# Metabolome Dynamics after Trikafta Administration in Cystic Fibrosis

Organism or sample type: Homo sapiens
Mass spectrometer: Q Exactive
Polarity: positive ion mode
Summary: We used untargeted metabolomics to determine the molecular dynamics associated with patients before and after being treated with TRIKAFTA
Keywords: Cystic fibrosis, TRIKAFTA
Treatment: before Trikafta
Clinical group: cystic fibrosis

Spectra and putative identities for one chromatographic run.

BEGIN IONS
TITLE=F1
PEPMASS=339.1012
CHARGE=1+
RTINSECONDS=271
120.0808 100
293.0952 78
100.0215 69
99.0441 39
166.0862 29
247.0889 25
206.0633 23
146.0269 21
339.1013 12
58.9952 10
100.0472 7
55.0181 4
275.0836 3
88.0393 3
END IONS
Ion C15H19N2O5S+, likely [M+H]+ of C15H18N2O5S; structure open. Likely class: Carboxylic acids and derivatives.
Structure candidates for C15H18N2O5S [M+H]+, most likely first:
- 0.18 CC1(C(=O)O)NC(C(=O)NC(Cc2ccccc2)C(=O)O)CS1 (in silico)
- 0.03 CC1(C(=O)NC(Cc2ccccc2)C(=O)O)NC(C(=O)O)CS1 (in silico)
- 0.79 not listed
Assigned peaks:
- 339.1013 C15H19N2O5S+ (precursor)
- 293.0952 C14H17N2O3S+ (loss of CH2O2)
- 247.0889 C13H15N2OS+ (loss of C2H4O4)
- 206.0633 C11H12NOS+
- 166.0862 C9H12NO2+
- 146.0269 C5H8NO2S+
- 120.0808 C8H10N+
- 100.0215 C4H6NS+
- 99.0441 C5H7O2+
- 58.9952 C2H3S+

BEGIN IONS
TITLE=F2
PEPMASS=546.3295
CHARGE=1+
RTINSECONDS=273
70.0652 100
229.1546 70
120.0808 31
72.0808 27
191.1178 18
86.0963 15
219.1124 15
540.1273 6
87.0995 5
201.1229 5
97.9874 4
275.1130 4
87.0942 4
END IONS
Ion C28H44N5O6+, likely [M+H]+ of C28H43N5O6; structure open. Likely class: Polypeptides.
Assigned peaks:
- 229.1546 C11H21N2O3+
- 219.1124 C12H15N2O2+
- 201.1229 C9H17N2O3+
- 191.1178 C11H15N2O+
- 120.0808 C8H10N+
- 97.9874 C3NO3+
- 86.0963 C5H12N+
- 72.0808 C4H10N+
- 70.0652 C4H8N+

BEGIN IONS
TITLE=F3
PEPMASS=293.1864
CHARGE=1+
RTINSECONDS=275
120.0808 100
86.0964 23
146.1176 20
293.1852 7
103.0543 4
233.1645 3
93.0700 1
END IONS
Ion C16H25N2O3+, likely [M+H]+ of C16H24N2O3; structure open. Likely class: Carboxylic acids and derivatives.
Structure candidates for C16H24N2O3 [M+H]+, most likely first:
- 0.46 COC(=O)C(CC(C)C)NC(=O)C(N)Cc1ccccc1
- 0.07 COC(=O)C(Cc1ccccc1)NC(=O)C(N)CC(C)C
- 0.03 CCC(C)C(NC(=O)C(N)Cc1ccccc1)C(=O)OC (in silico)
- 0.44 not listed
Assigned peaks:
- 293.1852 C16H25N2O3+ (precursor)
- 146.1176 C7H16NO2+
- 120.0808 C8H10N+
- 103.0543 C8H7+
- 86.0964 C5H12N+

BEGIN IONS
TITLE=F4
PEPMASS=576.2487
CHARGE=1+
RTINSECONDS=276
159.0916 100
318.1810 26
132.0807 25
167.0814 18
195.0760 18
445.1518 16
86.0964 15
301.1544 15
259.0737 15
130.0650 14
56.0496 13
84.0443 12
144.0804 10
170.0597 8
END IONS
Ion C27H38N5O7S+, likely [M+H]+ of C27H37N5O7S; structure open. Likely class: Polypeptides.
Assigned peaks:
- 318.1810 C17H24N3O3+
- 195.0760 C9H11N2O3+
- 167.0814 C8H11N2O2+
- 159.0916 C10H11N2+
- 144.0804 C10H10N+
- 132.0807 C9H10N+
- 130.0650 C9H8N+
- 86.0964 C5H12N+
- 84.0443 C4H6NO+
- 56.0496 C3H6N+

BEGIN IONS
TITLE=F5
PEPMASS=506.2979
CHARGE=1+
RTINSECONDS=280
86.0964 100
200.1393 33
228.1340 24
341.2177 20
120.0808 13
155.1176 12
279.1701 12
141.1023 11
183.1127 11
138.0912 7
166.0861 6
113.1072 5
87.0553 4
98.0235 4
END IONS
Ion C25H40N5O6+, likely [M+H]+ of C25H39N5O6; structure open.
Assigned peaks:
- 341.2177 C16H29N4O4+
- 279.1701 C15H23N2O3+
- 228.1340 C10H18N3O3+
- 200.1393 C9H18N3O2+
- 183.1127 C9H15N2O2+
- 166.0861 C9H12NO2+
- 155.1176 C8H15N2O+
- 141.1023 C7H13N2O+
- 138.0912 C8H12NO+
- 120.0808 C8H10N+
- 113.1072 C6H13N2+
- 87.0553 C3H7N2O+
- 86.0964 C5H12N+

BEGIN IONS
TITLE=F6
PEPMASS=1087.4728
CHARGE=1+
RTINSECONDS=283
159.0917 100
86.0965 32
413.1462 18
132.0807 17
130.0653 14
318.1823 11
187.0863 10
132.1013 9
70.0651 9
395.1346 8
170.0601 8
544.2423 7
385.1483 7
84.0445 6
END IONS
Ion C52H67N10O16+, likely [2M+H]+ of C26H33N5O8; structure open. Likely class: Polypeptides. This ion alone may not settle the call.
Assigned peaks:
- 187.0863 C11H11N2O+
- 170.0601 C11H8NO+
- 159.0917 C10H11N2+
- 132.1013 C6H14NO2+
- 132.0807 C9H10N+
- 130.0653 C9H8N+
- 86.0965 C5H12N+
- 84.0445 C4H6NO+
- 70.0651 C4H8N+

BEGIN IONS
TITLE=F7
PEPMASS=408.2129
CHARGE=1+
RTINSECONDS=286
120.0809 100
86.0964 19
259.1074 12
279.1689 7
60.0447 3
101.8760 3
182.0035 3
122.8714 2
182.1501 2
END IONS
Ion C20H30N3O6+, likely [M+H]+ of C20H29N3O6; structure open. Likely class: Carboxylic acids and derivatives.
Assigned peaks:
- 279.1689 C15H23N2O3+
- 259.1074 C14H15N2O3+
- 120.0809 C8H10N+
- 86.0964 C5H12N+

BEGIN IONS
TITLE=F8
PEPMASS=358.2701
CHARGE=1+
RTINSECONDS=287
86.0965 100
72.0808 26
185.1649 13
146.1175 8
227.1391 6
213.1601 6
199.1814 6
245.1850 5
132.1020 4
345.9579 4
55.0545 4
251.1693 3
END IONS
Ion C18H36N3O4+, likely [M+H]+ of C18H35N3O4; structure open. Likely class: Polypeptides.
Assigned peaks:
- 245.1850 C12H25N2O3+
- 227.1391 C11H19N2O3+
- 213.1601 C11H21N2O2+
- 199.1814 C11H23N2O+
- 185.1649 C10H21N2O+
- 146.1175 C7H16NO2+
- 132.1020 C6H14NO2+
- 86.0965 C5H12N+
- 72.0808 C4H10N+

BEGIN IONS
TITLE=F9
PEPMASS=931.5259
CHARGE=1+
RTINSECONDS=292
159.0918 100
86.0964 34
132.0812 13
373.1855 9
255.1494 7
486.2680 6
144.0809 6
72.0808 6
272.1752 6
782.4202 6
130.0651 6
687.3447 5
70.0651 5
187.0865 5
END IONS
Ion C44H71N10O12+, likely [M+H]+ of C44H70N10O12; structure open. Likely class: Polypeptides.
Assigned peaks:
- 272.1752 C16H22N3O+
- 255.1494 C16H19N2O+
- 187.0865 C11H11N2O+
- 159.0918 C10H11N2+
- 144.0809 C10H10N+
- 132.0812 C9H10N+
- 130.0651 C9H8N+
- 86.0964 C5H12N+
- 72.0808 C4H10N+
- 70.0651 C4H8N+

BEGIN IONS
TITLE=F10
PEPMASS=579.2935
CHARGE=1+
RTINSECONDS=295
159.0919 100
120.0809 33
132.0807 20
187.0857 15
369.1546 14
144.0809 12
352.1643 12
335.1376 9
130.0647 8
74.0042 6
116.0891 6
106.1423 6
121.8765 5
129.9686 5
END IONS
Ion C30H39N6O6+, likely [M+H]+ of C30H38N6O6; structure open. Likely class: Polypeptides.
Assigned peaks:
- 369.1546 C19H21N4O4+
- 187.0857 C11H11N2O+
- 159.0919 C10H11N2+
- 144.0809 C10H10N+
- 132.0807 C9H10N+
- 130.0647 C9H8N+
- 120.0809 C8H10N+

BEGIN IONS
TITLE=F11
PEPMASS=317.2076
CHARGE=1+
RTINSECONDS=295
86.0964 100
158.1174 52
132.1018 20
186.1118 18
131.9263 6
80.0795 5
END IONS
Ion C15H29N2O5+, likely [M+H]+ of C15H28N2O5; structure open. Likely class: Carboxylic acids and derivatives.
Assigned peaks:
- 186.1118 C9H16NO3+
- 158.1174 C8H16NO2+
- 132.1018 C6H14NO2+
- 86.0964 C5H12N+

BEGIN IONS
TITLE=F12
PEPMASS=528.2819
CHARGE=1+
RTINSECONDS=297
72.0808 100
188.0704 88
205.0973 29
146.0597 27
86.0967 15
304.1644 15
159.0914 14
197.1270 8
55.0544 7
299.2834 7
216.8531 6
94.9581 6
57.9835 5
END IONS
Ion C27H38N5O6+, likely [M+H]+ of C27H37N5O6; structure open.
Assigned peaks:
- 304.1644 C16H22N3O3+
- 205.0973 C11H13N2O2+
- 188.0704 C11H10NO2+
- 159.0914 C10H11N2+
- 146.0597 C9H8NO+
- 86.0967 C5H12N+
- 72.0808 C4H10N+
- 55.0544 C4H7+

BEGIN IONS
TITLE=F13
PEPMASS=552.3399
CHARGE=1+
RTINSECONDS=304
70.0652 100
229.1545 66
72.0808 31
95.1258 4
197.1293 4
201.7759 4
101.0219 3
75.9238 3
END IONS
The ion is C27H46N5O7+.
Assigned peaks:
- 229.1545 C11H21N2O3+
- 197.1293 C10H17N2O2+
- 72.0808 C4H10N+
- 70.0652 C4H8N+

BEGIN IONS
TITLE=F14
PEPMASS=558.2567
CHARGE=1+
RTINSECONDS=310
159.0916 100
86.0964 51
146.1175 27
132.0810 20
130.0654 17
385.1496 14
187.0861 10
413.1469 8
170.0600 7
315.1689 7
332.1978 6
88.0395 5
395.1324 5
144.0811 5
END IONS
Ion C27H36N5O8+, likely [M+H]+ of C27H35N5O8; structure open. Likely class: Polypeptides.
Structure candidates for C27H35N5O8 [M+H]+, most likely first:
- 0.11 COC(=O)C(CC(C)C)NC(=O)C(Cc1c[nH]c2ccccc12)NC(=O)C(CC(=O)O)NC(=O)C1CCC(=O)N1 (in silico)
- 0.10 CCC(C)C(NC(=O)C(Cc1c[nH]c2ccccc12)NC(=O)C(CC(=O)O)NC(=O)C1CCC(=O)N1)C(=O)OC (in silico)
- 0.79 not listed
Assigned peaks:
- 385.1496 C19H21N4O5+
- 332.1978 C18H26N3O3+
- 187.0861 C11H11N2O+
- 170.0600 C11H8NO+
- 159.0916 C10H11N2+
- 146.1175 C7H16NO2+
- 144.0811 C10H10N+
- 132.0810 C9H10N+
- 130.0654 C9H8N+
- 88.0395 C3H6NO2+
- 86.0964 C5H12N+

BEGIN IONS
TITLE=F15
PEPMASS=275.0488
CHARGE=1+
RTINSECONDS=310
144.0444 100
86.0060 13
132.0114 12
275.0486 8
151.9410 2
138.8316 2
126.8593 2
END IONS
Ion C13H11N2O3S+, likely [M+H]+ of C13H10N2O3S; structure open.
Structure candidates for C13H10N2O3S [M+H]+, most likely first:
- 0.49 Indolokine A4, O=C(C1=NC(C(=O)O)CS1)c1c[nH]c2ccccc12
- 0.51 not listed
Assigned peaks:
- 275.0486 C13H11N2O3S+ (precursor)
- 144.0444 C9H6NO+
- 132.0114 C4H6NO2S+
- 86.0060 C3H4NS+

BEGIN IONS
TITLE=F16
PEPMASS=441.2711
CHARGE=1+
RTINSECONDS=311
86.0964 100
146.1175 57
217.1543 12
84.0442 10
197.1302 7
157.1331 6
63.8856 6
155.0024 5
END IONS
Ion C21H37N4O6+, likely [M+H]+ of C21H36N4O6; structure open. Likely class: Polypeptides.
Structure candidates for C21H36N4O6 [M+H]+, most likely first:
- 0.13 CCC(C)C(NC(=O)C1CCC(=O)N1)C(=O)NC(C)C(=O)NC(CC(C)C)C(=O)OC (in silico)
- 0.05 CCC(C)C(NC(=O)C1CCC(=O)N1)C(=O)NC(C)C(=O)NC(C(=O)OC)C(C)CC (in silico)
- 0.82 not listed
Assigned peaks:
- 217.1543 C10H21N2O3+
- 157.1331 C8H17N2O+
- 146.1175 C7H16NO2+
- 86.0964 C5H12N+
- 84.0442 C4H6NO+

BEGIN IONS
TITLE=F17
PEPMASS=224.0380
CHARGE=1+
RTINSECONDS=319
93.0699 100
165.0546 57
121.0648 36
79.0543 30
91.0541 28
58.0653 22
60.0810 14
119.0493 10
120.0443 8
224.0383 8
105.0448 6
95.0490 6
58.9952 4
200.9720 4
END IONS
The ion is C10H10NO3S+.
Assigned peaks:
- 224.0383 C10H10NO3S+ (precursor)
- 165.0546 C9H9O3+ (loss of CHNS)
- 121.0648 C8H9O+
- 120.0443 C7H6NO+
- 119.0493 C8H7O+
- 95.0490 C6H7O+
- 93.0699 C7H9+
- 91.0541 C7H7+
- 79.0543 C6H7+
- 58.9952 C2H3S+

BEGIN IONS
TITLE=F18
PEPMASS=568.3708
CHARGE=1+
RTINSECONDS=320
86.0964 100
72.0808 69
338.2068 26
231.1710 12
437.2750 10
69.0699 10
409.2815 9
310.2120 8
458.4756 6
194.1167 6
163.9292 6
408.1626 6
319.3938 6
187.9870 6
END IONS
The ion is C28H50N5O7+.
Assigned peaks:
- 437.2750 C22H37N4O5+
- 409.2815 C21H37N4O4+
- 338.2068 C17H28N3O4+
- 310.2120 C16H28N3O3+
- 231.1710 C11H23N2O3+
- 194.1167 C11H16NO2+
- 86.0964 C5H12N+
- 72.0808 C4H10N+
- 69.0699 C5H9+

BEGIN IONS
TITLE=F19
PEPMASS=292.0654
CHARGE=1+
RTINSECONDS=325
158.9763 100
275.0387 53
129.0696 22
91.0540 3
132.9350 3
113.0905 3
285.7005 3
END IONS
The ion is C16H16Cl2N+.
Assigned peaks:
- 275.0387 C16H13Cl2+ (loss of NH3)
- 158.9763 C7H5Cl2+
- 129.0696 C10H9+

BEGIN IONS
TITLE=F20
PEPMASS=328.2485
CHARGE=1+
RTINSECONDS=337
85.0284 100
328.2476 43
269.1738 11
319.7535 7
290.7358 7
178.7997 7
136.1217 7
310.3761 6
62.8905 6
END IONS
The ion is C18H34NO4+.
Assigned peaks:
- 328.2476 C18H34NO4+ (precursor)
- 269.1738 C15H25O4+ (loss of C3H9N)
- 85.0284 C4H5O2+

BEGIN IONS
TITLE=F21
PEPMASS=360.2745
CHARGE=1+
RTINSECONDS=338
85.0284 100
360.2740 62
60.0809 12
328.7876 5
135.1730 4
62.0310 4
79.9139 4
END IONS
Level 3: CAR 12:0;O | C19H37NO5 | [M+H]+. The places of the oxygens and of any double bond are not determined.
Assigned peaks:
- 360.2740 C19H38NO5+ (precursor)
- 85.0284 C4H5O2+
- 60.0809 C3H10N+

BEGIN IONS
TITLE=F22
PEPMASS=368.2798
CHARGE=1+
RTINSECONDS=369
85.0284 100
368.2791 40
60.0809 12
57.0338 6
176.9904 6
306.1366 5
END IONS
The ion is C21H38NO4+. Likely class: Fatty Acyls.
Assigned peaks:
- 368.2791 C21H38NO4+ (precursor)
- 85.0284 C4H5O2+
- 60.0809 C3H10N+
- 57.0338 C3H5O+

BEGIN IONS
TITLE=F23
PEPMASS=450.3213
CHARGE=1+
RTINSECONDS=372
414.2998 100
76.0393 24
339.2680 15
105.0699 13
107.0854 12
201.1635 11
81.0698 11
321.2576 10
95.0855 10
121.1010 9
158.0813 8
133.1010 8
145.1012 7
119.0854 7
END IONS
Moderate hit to Glycoursodeoxycholic acid, CC(CCC(=O)NCC(=O)O)C1CCC2C3C(O)CC4CC(O)CCC4(C)C3CCC12C; C26H43NO5 as [M+H]+. The formula is firmer than the structure. The spectrum does not separate it from glycodeoxycholic acid (CC(CCC(=O)NCC(=O)O)C1CCC2C3CCC4CC(O)CCC4(C)C3CC(O)C12C). Class: Lipids and lipid-like molecules > Steroids and steroid derivatives.
Assigned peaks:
- 414.2998 C26H40NO3+ (loss of 2 H2O)
- 339.2680 C24H35O+
- 321.2576 C24H33+
- 201.1635 C15H21+
- 158.0813 C7H12NO3+
- 145.1012 C11H13+
- 133.1010 C10H13+
- 121.1010 C9H13+
- 119.0854 C9H11+
- 107.0854 C8H11+
- 105.0699 C8H9+
- 95.0855 C7H11+
- 81.0698 C6H9+
- 76.0393 C2H6NO2+

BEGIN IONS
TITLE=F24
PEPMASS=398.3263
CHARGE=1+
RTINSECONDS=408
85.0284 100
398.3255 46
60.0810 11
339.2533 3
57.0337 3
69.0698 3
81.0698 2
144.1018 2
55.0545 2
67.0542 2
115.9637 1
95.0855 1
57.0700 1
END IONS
The ion is C23H44NO4+. Likely class: Fatty Acyls.
Assigned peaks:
- 398.3255 C23H44NO4+ (precursor)
- 85.0284 C4H5O2+
- 60.0810 C3H10N+

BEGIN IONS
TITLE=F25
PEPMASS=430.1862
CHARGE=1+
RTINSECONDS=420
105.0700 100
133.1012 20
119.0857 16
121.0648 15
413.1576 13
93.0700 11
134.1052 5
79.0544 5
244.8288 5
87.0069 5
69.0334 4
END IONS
Level 4: C23H24O7 | [M+NH4]+.
Assigned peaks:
- 413.1576 C23H25O7+ (loss of NH3)
- 133.1012 C10H13+
- 121.0648 C8H9O+
- 119.0857 C9H11+
- 105.0700 C8H9+
- 93.0700 C7H9+
- 87.0069 C3H3O3+
- 79.0544 C6H7+

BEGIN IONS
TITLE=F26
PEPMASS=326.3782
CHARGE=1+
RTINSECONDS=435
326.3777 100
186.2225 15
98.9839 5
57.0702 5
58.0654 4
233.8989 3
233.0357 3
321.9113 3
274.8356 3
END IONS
Didecyl-dimethylammonium, CCCCCCCCCC[N+](C)(C)CCCCCCCCCC or a close isomer (C22H48N, [M]+). Likely class: Organonitrogen compounds.
Structure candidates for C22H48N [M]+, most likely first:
- 0.91 Didecyl-dimethylammonium, CCCCCCCCCC[N+](C)(C)CCCCCCCCCC
- 0.09 not listed
Assigned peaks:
- 326.3777 C22H48N+ (precursor)
- 186.2225 C12H28N+
- 58.0654 C3H8N+
- 57.0702 C4H9+

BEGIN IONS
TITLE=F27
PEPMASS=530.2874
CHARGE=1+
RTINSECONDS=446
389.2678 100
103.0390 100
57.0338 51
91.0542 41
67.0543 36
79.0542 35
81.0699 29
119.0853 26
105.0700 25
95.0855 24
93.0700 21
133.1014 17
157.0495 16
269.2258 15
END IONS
The ion is C26H45NO8P+. Likely class: Glycerophospholipids.
Assigned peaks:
- 389.2678 C24H37O4+
- 269.2258 C20H29+
- 157.0495 C7H9O4+
- 133.1014 C10H13+
- 119.0853 C9H11+
- 105.0700 C8H9+
- 103.0390 C4H7O3+
- 95.0855 C7H11+
- 93.0700 C7H9+
- 91.0542 C7H7+
- 81.0699 C6H9+
- 79.0542 C6H7+
- 67.0543 C5H7+
- 57.0338 C3H5O+

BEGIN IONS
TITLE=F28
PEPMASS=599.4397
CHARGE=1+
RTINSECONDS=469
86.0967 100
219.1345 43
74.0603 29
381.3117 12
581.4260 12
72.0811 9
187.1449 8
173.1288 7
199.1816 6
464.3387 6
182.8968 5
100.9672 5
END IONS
Ion C31H59N4O7+, likely [M+H]+ of C31H58N4O7; structure open.
Assigned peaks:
- 581.4260 C31H57N4O6+ (loss of H2O)
- 464.3387 C27H46NO5+
- 381.3117 C22H41N2O3+
- 219.1345 C9H19N2O4+
- 187.1449 C9H19N2O2+
- 173.1288 C8H17N2O2+
- 86.0967 C5H12N+
- 74.0603 C3H8NO+
- 72.0811 C4H10N+

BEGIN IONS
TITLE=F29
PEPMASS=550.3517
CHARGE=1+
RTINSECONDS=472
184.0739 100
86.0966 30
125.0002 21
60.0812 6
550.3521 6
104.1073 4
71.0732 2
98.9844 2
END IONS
The ion is C27H53NO8P+. Likely class: Glycerophospholipids.
Assigned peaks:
- 550.3521 C27H53NO8P+ (precursor)
- 184.0739 C5H15NO4P+
- 125.0002 C2H6O4P+
- 104.1073 C5H14NO+
- 86.0966 C5H12N+
- 60.0812 C3H10N+

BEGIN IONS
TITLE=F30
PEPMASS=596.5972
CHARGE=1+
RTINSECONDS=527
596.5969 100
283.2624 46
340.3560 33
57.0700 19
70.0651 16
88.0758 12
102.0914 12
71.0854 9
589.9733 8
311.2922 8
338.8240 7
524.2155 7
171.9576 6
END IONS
The ion is C38H78NO3+.
Assigned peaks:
- 596.5969 C38H78NO3+ (precursor)
- 340.3560 C22H46NO+
- 283.2624 C18H35O2+
- 71.0854 C5H11+
- 57.0700 C4H9+
